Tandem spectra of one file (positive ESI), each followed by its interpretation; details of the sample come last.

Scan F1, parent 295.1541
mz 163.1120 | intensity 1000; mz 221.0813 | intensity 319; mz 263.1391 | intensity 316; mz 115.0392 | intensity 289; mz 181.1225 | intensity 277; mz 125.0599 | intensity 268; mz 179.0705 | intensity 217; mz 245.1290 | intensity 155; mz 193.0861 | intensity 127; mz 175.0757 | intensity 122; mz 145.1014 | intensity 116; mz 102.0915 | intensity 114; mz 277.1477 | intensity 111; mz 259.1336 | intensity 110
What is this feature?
Likely formula C16H22O5 ([M+H]+, ion C16H23O5+). Confidence 0.93. tR 3.9 min.
Peak formulas, by exact mass: 115.0392 = C5H7O3+; 125.0599 = C7H9O2+; 145.1014 = C11H13+; 163.1120 = C11H15O+; 175.0757 = C11H11O2+; 179.0705 = C10H11O3+; 181.1225 = C11H17O2+; 193.0861 = C11H13O3+; 221.0813 = C12H13O4+ (loss of C4H10O); 259.1336 = C16H19O3+ (loss of 2 H2O)

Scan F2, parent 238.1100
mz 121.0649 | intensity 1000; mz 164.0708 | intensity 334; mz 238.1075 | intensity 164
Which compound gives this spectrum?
Likely formula C12H15NO4 ([M+H]+, ion C12H16NO4+). Confidence 0.91. tR 4.0 min.
Peak formulas, by exact mass: 121.0649 = C8H9O+; 164.0708 = C9H10NO2+ (loss of C3H6O2); 238.1075 = C12H16NO4+ (precursor)

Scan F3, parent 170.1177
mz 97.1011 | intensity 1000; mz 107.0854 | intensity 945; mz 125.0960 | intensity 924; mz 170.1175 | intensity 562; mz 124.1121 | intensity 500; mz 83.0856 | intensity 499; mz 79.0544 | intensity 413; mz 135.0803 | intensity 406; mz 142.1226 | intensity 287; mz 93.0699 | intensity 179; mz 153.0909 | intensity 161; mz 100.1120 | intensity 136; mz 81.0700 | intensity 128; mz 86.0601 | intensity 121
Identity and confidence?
The ion is C9H16NO2+. Confidence 1.00. tR 4.0 min.
Peak formulas, by exact mass: 79.0544 = C6H7+ (loss of C3H9NO2); 81.0700 = C6H9+ (loss of C3H7NO2); 83.0856 = C6H11+ (loss of C3H5NO2); 86.0601 = C4H8NO+ (loss of C5H8O); 93.0699 = C7H9+ (loss of C2H7NO2); 97.1011 = C7H13+ (loss of C2H3NO2); 100.1120 = C6H14N+ (loss of C3H2O2); 107.0854 = C8H11+ (loss of CH5NO2); 124.1121 = C8H14N+ (loss of CH2O2); 125.0960 = C8H13O+ (loss of CH3NO); 135.0803 = C9H11O+ (loss of H2O + NH3); 142.1226 = C8H16NO+ (loss of CO); 153.0909 = C9H13O2+ (loss of NH3); 170.1175 = C9H16NO2+ (precursor)

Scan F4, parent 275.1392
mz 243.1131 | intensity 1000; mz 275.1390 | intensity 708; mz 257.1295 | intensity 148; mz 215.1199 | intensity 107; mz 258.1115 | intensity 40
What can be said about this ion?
The ion is C15H19N2O3+. Confidence 0.99. tR 4.0 min.
Peak formulas, by exact mass: 243.1131 = C14H15N2O2+ (loss of CH4O); 257.1295 = C15H17N2O2+ (loss of H2O); 275.1390 = C15H19N2O3+ (precursor)

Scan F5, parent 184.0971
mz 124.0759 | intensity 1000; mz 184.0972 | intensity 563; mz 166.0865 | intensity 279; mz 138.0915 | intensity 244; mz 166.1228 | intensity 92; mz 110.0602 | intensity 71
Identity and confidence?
The ion is C9H14NO3+. Confidence 1.00. tR 4.0 min.
Peak formulas, by exact mass: 110.0602 = C6H8NO+ (loss of C3H6O2); 124.0759 = C7H10NO+ (loss of C2H4O2); 138.0915 = C8H12NO+ (loss of CH2O2); 166.0865 = C9H12NO2+ (loss of H2O); 184.0972 = C9H14NO3+ (precursor)

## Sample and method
Source given for the study: environmental samples
Acquired on: Q Exactive
Study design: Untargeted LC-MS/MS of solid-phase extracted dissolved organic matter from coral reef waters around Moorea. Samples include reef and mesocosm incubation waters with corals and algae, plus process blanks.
Setting: coral reef, Moorea
Extract: solid-phase extraction (PPL)
Material: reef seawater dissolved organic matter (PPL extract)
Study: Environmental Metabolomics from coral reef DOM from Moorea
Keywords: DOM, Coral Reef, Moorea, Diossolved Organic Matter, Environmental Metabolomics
